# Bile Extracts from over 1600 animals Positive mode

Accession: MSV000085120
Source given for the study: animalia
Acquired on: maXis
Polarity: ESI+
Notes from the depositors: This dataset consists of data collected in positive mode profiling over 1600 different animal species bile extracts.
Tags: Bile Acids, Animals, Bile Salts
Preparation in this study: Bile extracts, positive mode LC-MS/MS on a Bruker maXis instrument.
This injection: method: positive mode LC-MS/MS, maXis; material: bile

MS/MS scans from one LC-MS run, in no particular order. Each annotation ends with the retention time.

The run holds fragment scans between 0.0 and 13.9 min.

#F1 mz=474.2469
135.003 (11), 165.975 (11), 184.892 (10), 194.010 (100, C9H8NS2+), 195.018 (11), 196.015 (10), 212.019 (60, C9H10NOS2+), 213.033 (7), 307.264 (57, C20H35O2+), 308.263 (14)
#F2 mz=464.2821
126.026 (59), 137.049 (70), 159.120 (38, C9H19S+), 173.132 (25, C13H17+), 175.153 (27), 201.164 (61, C15H21+), 208.064 (44, C7H14NO4S+), 215.180 (100, C16H23+), 262.104 (28), 339.269 (40)
#F3 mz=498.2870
126.026 (93), 159.121 (38, C9H19S+), 161.133 (35, C12H17+), 199.150 (51, C12H23S+), 208.064 (100, C7H14NO4S+), 211.149 (28), 213.168 (37, C13H25S+), 319.232 (29), 337.252 (83, C24H33O+), 462.264 (69, C26H40NO4S+ loss of 2 H2O)
#F4 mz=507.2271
105.039 (32), 117.074 (12), 122.063 (4), 134.101 (4), 140.066 (5), 184.076 (10), 224.106 (15, C15H14NO+), 238.123 (100, C16H16NO+), 239.128 (21), 256.138 (9)
#F5 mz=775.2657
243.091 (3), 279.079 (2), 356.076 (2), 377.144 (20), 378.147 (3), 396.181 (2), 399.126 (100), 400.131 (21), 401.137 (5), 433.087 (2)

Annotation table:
F1 (474.2469): Likely formula C27H39NO2S2 ([M+H]+, ion C27H40NO2S2+). Likely class: Benzothiazoles. Observed at 8.7 min.
Ranked candidates for C27H39NO2S2 [M+H]+: CCCCCC=CCC=CCCCCCCCC(=O)OCCSc1nc2ccccc2s1 (in silico) 0.22; not listed 0.78
F2 (464.2821): [M+H-2H2O]+ of C26H45NO6S: Taurodeoxycholic acid, CC(CCC(=O)NCCS(=O)(=O)O)C1CCC2C3CCC4CC(O)CCC4(C)C3CC(O)C12C, or an isomer much like it. Likely class: Steroids and steroid derivatives. Observed at 4.3 min.
Ranked candidates: Taurodeoxycholic acid, CC(CCC(=O)NCCS(=O)(=O)O)C1CCC2C3CCC4CC(O)CCC4(C)C3CC(O)C12C as [M+H-2H2O]+ 0.48; Taurochenodeoxycholic acid, CC(CCC(=O)NCCS(=O)(=O)O)C1CCC2C3C(O)CC4CC(O)CCC4(C)C3CCC12C as [M+H-2H2O]+ 0.10; CC(CCC(=O)NCCS(=O)(=O)O)C1CCC2C3CC=C4CC(O)CCC4(C)C3CCC12C as [M+H-H2O]+ 0.08; CC(CCC(=O)NCCS(=O)(=O)O)C1CCC2C1C(C)CC1C2C(O)CC2CC(O)CCC21C as [M+H-2H2O]+ 0.07; not listed 0.27
F3 (498.2870): The ion is C26H44NO6S+. Likely class: Steroids and steroid derivatives. Observed at 3.7 min.
F4 (507.2271): Putatively Asperphenamate (C32H30N2O4, [M+H]+): O=C(NC(COC(=O)C(Cc1ccccc1)NC(=O)c1ccccc1)Cc1ccccc1)c1ccccc1. Observed at 6.0 min.
F5 (775.2657): The ion is C34H40N8NaO12+. Likely class: Pteridines and derivatives. Observed at 2.8 min.
